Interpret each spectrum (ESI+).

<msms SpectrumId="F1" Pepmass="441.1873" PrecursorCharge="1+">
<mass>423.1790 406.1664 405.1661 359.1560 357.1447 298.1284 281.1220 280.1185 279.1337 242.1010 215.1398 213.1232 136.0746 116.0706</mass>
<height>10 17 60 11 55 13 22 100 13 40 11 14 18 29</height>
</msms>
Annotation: Likely formula C20H28N2O9 ([M+H]+, ion C20H29N2O9+). Likely class: Carboxylic acids and derivatives. Observed at 0.7 min.
Chance of each structure for C20H28N2O9 [M+H]+: 7% O=C(CNC(Cc1ccc(O)cc1)C(=O)N1CCCC1C(=O)O)C(O)C(O)C(O)CO (in silico) | 6% O=C(O)C1CCCN1C(=O)C(Cc1ccc(O)cc1)NCC1(O)OC(CO)C(O)C1O (in silico) | 87% something else

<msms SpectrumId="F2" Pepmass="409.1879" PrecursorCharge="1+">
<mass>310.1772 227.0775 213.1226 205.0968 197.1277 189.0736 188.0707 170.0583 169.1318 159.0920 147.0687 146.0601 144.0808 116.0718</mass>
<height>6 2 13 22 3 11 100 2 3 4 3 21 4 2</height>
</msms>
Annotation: Ion formula C22H25N4O4+; adduct and structure open. Likely class: Indoles and derivatives. Observed at 1.0 min.
Chance of each structure for C11H12N2O2 [2M+H]+: 30% Tryptophan, NC(Cc1c[nH]c2ccccc12)C(=O)O | 70% something else

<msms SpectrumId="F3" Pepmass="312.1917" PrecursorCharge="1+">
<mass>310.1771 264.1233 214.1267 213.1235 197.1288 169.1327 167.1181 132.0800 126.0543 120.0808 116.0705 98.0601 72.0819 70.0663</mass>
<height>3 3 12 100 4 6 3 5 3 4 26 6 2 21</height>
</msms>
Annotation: Formula C15H25N3O4, ion [M+H]+. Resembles Val-pro-pro (CC(C)C(N)C(=O)N1CCCC1C(=O)N1CCCC1C(=O)O) but not peak for peak; possibly an isomer. (Organic Polymers / Polypeptides). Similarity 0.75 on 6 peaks. Observed at 0.7 min.

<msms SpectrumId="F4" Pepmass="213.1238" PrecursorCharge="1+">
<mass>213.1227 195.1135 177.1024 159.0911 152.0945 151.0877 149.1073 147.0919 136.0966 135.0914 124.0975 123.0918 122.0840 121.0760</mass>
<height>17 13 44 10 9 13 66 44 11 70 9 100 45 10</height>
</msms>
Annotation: Ion formula C10H17N2O3+; adduct and structure open. Likely class: Diazines. Possibly formed in the source. Observed at 0.7 min.

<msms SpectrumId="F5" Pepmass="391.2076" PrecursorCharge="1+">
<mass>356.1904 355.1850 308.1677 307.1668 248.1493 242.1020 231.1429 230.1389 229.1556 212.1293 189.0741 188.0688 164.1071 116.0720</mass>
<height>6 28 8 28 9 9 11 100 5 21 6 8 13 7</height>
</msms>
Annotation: Likely formula C17H30N2O8 ([M+H]+, ion C17H31N2O8+). Likely class: Carboxylic acids and derivatives. Observed at 0.9 min.
Chance of each structure for C17H30N2O8 [M+H]+: 17% CC(C)CC(NCC(=O)C(O)C(O)C(O)CO)C(=O)N1CCCC1C(=O)O (in silico) | 3% CCC(C)C(NCC(=O)C(O)C(O)C(O)CO)C(=O)N1CCCC1C(=O)O (in silico) | 80% something else

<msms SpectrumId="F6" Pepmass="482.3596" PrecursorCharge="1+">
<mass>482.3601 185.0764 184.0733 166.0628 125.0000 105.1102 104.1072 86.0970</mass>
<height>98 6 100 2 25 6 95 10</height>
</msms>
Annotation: [M+H]+ of LPC O-16:0, C24H52NO6P. Observed at 7.2 min.

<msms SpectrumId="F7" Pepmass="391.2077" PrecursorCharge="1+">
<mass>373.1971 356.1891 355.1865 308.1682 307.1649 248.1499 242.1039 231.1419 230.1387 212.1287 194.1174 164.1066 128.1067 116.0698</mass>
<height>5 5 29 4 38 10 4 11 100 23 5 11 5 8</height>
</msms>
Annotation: Likely formula C17H30N2O8 ([M+H]+, ion C17H31N2O8+). Observed at 1.2 min.
Chance of each structure for C17H30N2O8 [M+H]+: 17% CC(C)CC(NCC(=O)C(O)C(O)C(O)CO)C(=O)N1CCCC1C(=O)O (in silico) | 3% CCC(C)C(NCC(=O)C(O)C(O)C(O)CO)C(=O)N1CCCC1C(=O)O (in silico) | 80% something else

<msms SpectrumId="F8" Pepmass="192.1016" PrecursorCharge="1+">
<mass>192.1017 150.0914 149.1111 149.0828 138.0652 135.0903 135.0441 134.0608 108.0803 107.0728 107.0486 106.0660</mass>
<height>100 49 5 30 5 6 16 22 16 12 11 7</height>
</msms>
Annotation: Ion formula C11H14NO2+; adduct and structure open. Likely class: Pyridines and derivatives. Observed at 2.7 min.

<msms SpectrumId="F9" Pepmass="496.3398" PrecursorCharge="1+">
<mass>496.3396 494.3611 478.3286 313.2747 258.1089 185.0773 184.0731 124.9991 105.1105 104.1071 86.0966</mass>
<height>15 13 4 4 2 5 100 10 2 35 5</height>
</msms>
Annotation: [M+H]+ of LPC 16:0, C24H50NO7P (rule-based lipid annotation). Observed at 7.0 min.

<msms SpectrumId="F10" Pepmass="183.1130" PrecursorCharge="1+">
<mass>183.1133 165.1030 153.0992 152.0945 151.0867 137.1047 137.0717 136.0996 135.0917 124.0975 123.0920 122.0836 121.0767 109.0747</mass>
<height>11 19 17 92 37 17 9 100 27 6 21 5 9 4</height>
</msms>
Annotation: Likely formula C9H14N2O2 ([M+H]+, ion C9H15N2O2+). Observed at 0.8 min.
Chance of each structure for C9H14N2O2 [M+H]+: 17% Cc1nc(C)c(C(O)CO)nc1C (in silico) | 10% 2-[5-(2-hydroxyethyl)-6-methylpyrazin-2-yl]ethanol, Cc1nc(CCO)cnc1CCO | 73% something else

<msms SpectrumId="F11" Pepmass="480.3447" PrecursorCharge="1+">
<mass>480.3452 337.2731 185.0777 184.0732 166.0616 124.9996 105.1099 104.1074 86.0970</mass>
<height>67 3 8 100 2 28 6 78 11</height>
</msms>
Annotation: Ion formula C24H51NO6P+; adduct and structure open. Likely class: Glycerophospholipids. Observed at 6.7 min.

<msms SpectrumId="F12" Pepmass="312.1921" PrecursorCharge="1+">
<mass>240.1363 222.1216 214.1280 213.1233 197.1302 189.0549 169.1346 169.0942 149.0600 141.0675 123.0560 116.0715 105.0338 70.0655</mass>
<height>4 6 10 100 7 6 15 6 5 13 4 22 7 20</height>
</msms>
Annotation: [M+H]+ of C15H25N3O4: Val-pro-pro, CC(C)C(N)C(=O)N1CCCC1C(=O)N1CCCC1C(=O)O, or an isomer much like it. Observed at 0.8 min.
Chance of each structure for C15H25N3O4 [M+H]+: 97% Val-pro-pro, CC(C)C(N)C(=O)N1CCCC1C(=O)N1CCCC1C(=O)O | 3% something else

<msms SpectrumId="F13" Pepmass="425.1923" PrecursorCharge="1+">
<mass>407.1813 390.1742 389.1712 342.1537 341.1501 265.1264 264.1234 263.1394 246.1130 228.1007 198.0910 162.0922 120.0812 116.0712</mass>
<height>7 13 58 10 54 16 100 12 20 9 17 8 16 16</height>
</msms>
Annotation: Likely formula C20H28N2O8 ([M+H]+, ion C20H29N2O8+). Likely class: Carboxylic acids and derivatives. Observed at 3.1 min.
Chance of each structure for C20H28N2O8 [M+H]+: 19% O=C(CNC(Cc1ccccc1)C(=O)N1CCCC1C(=O)O)C(O)C(O)C(O)CO (in silico) | 4% O=C(O)C1CCCN1C(=O)C(Cc1ccccc1)NCC1(O)OC(CO)C(O)C1O (in silico) | 77% something else

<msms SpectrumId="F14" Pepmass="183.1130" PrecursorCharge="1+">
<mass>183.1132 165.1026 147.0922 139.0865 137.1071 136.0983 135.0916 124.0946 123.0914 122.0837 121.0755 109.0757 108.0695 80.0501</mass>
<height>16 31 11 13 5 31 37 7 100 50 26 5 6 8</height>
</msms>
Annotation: Likely formula C9H14N2O2 ([M+H]+, ion C9H15N2O2+). Likely class: Diazines. Observed at 1.0 min.
Chance of each structure for C9H14N2O2 [M+H]+: 6% Cc1cnc(C)c(CC(O)CO)n1 (in silico) | 4% Cc1cnc(CC(O)CO)c(C)n1 (in silico) | 4% 3-(5,6-dimethylpyrazin-2-yl)propane-1,2-diol, Cc1ncc(CC(O)CO)nc1C (in silico) | 86% something else

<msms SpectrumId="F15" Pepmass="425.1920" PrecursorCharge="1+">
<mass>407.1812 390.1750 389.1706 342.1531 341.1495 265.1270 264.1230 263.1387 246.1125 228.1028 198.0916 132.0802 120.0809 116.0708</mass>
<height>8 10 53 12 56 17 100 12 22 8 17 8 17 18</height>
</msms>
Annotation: Likely formula C20H28N2O8 ([M+H]+, ion C20H29N2O8+). Likely class: Carboxylic acids and derivatives. Observed at 3.1 min.
Chance of each structure for C20H28N2O8 [M+H]+: 19% O=C(CNC(Cc1ccccc1)C(=O)N1CCCC1C(=O)O)C(O)C(O)C(O)CO (in silico) | 4% O=C(O)C1CCCN1C(=O)C(Cc1ccccc1)NCC1(O)OC(CO)C(O)C1O (in silico) | 77% something else

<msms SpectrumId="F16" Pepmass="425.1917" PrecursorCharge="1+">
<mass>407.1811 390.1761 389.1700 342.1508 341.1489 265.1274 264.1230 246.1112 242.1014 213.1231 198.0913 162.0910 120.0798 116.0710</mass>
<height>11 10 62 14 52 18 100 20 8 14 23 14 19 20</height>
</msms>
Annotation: Likely formula C20H28N2O8 ([M+H]+, ion C20H29N2O8+). Likely class: Carboxylic acids and derivatives. Observed at 2.8 min.
Chance of each structure for C20H28N2O8 [M+H]+: 19% O=C(CNC(Cc1ccccc1)C(=O)N1CCCC1C(=O)O)C(O)C(O)C(O)CO (in silico) | 4% O=C(O)C1CCCN1C(=O)C(Cc1ccccc1)NCC1(O)OC(CO)C(O)C1O (in silico) | 77% something else

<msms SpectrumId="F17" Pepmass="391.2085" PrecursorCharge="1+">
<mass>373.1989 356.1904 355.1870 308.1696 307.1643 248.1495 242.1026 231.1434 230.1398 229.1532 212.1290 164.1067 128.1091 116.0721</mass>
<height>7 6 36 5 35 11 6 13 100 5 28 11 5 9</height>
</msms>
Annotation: Likely formula C17H30N2O8 ([M+H]+, ion C17H31N2O8+). Likely class: Carboxylic acids and derivatives. Observed at 1.8 min.
Chance of each structure for C17H30N2O8 [M+H]+: 17% CC(C)CC(NCC(=O)C(O)C(O)C(O)CO)C(=O)N1CCCC1C(=O)O (in silico) | 3% CCC(C)C(NCC(=O)C(O)C(O)C(O)CO)C(=O)N1CCCC1C(=O)O (in silico) | 80% something else

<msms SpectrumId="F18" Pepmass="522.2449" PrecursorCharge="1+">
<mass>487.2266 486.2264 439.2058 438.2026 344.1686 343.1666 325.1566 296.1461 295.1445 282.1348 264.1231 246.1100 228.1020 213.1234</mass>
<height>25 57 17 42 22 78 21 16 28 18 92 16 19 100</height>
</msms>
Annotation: Likely formula C25H35N3O9 ([M+H]+, ion C25H36N3O9+). Likely class: Carboxylic acids and derivatives. Observed at 3.6 min.
Chance of each structure for C25H35N3O9 [M+H]+: 14% O=C(CNC(Cc1ccccc1)C(=O)N1CCCC1C(=O)N1CCCC1C(=O)O)C(O)C(O)C(O)CO (in silico) | 4% O=C(O)C1CCCN1C(=O)C1CCCN1C(=O)C(Cc1ccccc1)NCC1(O)OC(CO)C(O)C1O (in silico) | 82% something else

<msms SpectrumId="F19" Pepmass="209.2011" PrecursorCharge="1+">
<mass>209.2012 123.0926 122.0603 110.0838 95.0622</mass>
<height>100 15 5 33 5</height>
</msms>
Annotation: Likely formula C13H24N2 ([M+H]+, ion C13H25N2+). Observed at 5.0 min.

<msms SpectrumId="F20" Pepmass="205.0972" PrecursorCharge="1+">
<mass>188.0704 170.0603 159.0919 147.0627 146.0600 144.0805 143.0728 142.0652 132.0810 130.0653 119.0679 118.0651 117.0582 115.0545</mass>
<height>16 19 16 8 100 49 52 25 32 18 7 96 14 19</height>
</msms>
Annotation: Neutral formula C11H12N2O2 ([M+H]+); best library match Tryptophan, SMILES NC(Cc1c[nH]c2ccccc12)C(=O)O. Class: Organoheterocyclic compounds / Indoles and derivatives. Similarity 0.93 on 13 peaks. Observed at 0.9 min.

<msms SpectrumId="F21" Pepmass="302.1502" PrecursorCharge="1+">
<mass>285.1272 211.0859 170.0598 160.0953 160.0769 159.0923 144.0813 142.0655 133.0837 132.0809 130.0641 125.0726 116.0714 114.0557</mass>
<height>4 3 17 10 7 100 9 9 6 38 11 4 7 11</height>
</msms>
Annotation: [M+H]+ of C16H19N3O3. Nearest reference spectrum trp-pro, c1[nH]c2ccccc2c1CC(N)C(=O)N1CCCC1C(=O)O; the fit is partial, so an isomer is as likely. Compound class: Organic acids and derivatives > Carboxylic acids and derivatives. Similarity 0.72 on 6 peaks. Observed at 3.3 min.

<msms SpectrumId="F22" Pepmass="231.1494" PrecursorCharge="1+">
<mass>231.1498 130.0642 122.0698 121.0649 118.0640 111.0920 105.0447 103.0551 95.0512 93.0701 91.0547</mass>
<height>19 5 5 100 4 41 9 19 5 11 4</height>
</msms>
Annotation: Ion formula C14H19N2O+; adduct and structure open. Observed at 3.2 min.

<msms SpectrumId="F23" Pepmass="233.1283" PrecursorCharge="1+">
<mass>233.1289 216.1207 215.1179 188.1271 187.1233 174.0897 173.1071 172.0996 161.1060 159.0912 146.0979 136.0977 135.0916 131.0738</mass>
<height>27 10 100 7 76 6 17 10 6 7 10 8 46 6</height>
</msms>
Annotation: Likely formula C13H16N2O2 ([M+H]+, ion C13H17N2O2+). Observed at 3.8 min.
Chance of each structure for C13H16N2O2 [M+H]+: 12% Cc1nc(C)c(Cc2ccc(CO)o2)nc1C (in silico) | 4% 1-(furan-2-yl)-2-(3,5,6-trimethylpyrazin-2-yl)ethanol, Cc1nc(C)c(CC(O)c2ccco2)nc1C | 84% something else

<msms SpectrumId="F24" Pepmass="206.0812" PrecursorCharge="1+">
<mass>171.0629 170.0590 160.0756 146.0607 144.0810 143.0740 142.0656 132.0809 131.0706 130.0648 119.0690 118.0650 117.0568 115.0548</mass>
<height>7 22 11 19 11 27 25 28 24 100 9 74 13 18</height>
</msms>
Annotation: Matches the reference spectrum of Indolelactic acid. Formula C11H11NO3, ion [M+H]+, structure O=C(O)C(O)Cc1c[nH]c2ccccc12. Belongs to Indoles and derivatives. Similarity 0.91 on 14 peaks. Observed at 3.5 min.

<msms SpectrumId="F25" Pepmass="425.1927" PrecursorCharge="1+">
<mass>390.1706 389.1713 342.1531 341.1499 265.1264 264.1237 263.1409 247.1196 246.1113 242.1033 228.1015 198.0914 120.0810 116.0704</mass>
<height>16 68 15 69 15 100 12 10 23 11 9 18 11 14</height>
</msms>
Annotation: Likely formula C20H28N2O8 ([M+H]+, ion C20H29N2O8+). Observed at 3.0 min.
Chance of each structure for C20H28N2O8 [M+H]+: 19% O=C(CNC(Cc1ccccc1)C(=O)N1CCCC1C(=O)O)C(O)C(O)C(O)CO (in silico) | 4% O=C(O)C1CCCN1C(=O)C(Cc1ccccc1)NCC1(O)OC(CO)C(O)C1O (in silico) | 77% something else

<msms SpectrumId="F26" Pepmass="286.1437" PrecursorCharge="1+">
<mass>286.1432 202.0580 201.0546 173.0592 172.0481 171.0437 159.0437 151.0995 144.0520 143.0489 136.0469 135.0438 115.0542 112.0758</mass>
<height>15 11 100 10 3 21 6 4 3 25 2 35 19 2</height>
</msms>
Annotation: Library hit: Piperine; C17H19NO3; [M+H]+; O=C(C=CC=Cc1ccc2c(c1)OCO2)N1CCCCC1. Belongs to Alkaloids and derivatives. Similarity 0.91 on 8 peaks. Observed at 6.0 min.

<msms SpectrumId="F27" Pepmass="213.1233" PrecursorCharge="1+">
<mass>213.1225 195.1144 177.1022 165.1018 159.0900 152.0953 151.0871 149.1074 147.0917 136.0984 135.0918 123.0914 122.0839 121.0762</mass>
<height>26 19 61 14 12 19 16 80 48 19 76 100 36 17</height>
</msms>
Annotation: Ion formula C10H17N2O3+; adduct and structure open. Likely class: Diazines. Observed at 0.7 min.

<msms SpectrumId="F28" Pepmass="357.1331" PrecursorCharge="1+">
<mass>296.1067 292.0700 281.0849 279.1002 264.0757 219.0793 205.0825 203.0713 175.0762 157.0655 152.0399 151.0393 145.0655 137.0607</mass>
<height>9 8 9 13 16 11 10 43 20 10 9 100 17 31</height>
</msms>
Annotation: Ion formula C20H21O6+; adduct and structure open. Observed at 4.8 min.
Chance of each structure: 30% Pluviatilol, COc1cc(C2OCC3C(c4ccc5c(c4)OCO5)OCC23)ccc1O as [M+H]+ | 10% 6-hydroxypinoresinol, COc1cc(C2OCC3C2COC3(O)c2ccc(O)c(OC)c2)ccc1O as [M+H-H2O]+ | 4% COc1cc(C2OCC3(OC3c3ccc(O)c(OC)c3)C2CO)ccc1O as [M+H-H2O]+ | 56% something else

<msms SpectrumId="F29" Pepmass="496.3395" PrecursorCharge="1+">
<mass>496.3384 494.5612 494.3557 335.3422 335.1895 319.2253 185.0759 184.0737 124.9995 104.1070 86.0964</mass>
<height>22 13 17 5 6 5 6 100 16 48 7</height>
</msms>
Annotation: lysophosphatidylcholine; LPC 16:0; C24H50NO7P; [M+H]+. Observed at 7.1 min.

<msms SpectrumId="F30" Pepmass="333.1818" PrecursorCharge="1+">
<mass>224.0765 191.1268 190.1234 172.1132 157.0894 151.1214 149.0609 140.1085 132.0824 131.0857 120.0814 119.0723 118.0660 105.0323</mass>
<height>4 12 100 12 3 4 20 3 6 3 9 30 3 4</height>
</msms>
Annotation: Likely formula C18H24N2O4 ([M+H]+, ion C18H25N2O4+). Likely class: Carboxylic acids and derivatives. Observed at 3.3 min.

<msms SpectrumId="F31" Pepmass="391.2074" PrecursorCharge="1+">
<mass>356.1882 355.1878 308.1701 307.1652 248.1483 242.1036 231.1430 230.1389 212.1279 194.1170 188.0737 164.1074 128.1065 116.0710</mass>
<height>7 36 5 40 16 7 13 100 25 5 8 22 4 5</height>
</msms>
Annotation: Likely formula C17H30N2O8 ([M+H]+, ion C17H31N2O8+). Likely class: Carboxylic acids and derivatives. Observed at 0.9 min.
Chance of each structure for C17H30N2O8 [M+H]+: 17% CC(C)CC(NCC(=O)C(O)C(O)C(O)CO)C(=O)N1CCCC1C(=O)O (in silico) | 3% CCC(C)C(NCC(=O)C(O)C(O)C(O)CO)C(=O)N1CCCC1C(=O)O (in silico) | 80% something else

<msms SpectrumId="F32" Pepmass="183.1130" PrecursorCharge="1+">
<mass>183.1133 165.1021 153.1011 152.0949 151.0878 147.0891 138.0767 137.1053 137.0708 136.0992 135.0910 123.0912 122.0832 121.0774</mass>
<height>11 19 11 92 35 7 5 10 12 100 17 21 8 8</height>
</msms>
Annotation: Likely formula C9H14N2O2 ([M+H]+, ion C9H15N2O2+). Observed at 0.9 min.
Chance of each structure for C9H14N2O2 [M+H]+: 17% Cc1nc(C)c(C(O)CO)nc1C (in silico) | 10% 2-[5-(2-hydroxyethyl)-6-methylpyrazin-2-yl]ethanol, Cc1nc(CCO)cnc1CCO | 73% something else

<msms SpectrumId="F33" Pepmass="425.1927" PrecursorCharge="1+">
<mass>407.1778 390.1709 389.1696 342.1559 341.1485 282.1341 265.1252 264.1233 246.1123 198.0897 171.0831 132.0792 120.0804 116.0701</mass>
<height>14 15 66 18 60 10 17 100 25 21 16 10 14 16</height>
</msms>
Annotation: Likely formula C20H28N2O8 ([M+H]+, ion C20H29N2O8+). Observed at 2.8 min.
Chance of each structure for C20H28N2O8 [M+H]+: 19% O=C(CNC(Cc1ccccc1)C(=O)N1CCCC1C(=O)O)C(O)C(O)C(O)CO (in silico) | 4% O=C(O)C1CCCN1C(=O)C(Cc1ccccc1)NCC1(O)OC(CO)C(O)C1O (in silico) | 77% something else

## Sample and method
Source given for the study: food metagenome
Instrument: maXis
Study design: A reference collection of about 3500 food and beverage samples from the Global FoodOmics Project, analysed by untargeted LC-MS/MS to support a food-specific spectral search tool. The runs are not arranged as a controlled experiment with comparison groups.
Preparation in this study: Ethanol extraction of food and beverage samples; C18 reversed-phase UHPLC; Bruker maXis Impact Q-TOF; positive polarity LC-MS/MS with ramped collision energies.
Extract: ethanol
Material: food and beverage
Method: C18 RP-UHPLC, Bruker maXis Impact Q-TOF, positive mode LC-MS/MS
Data set: Global Foodomics dataset 3500
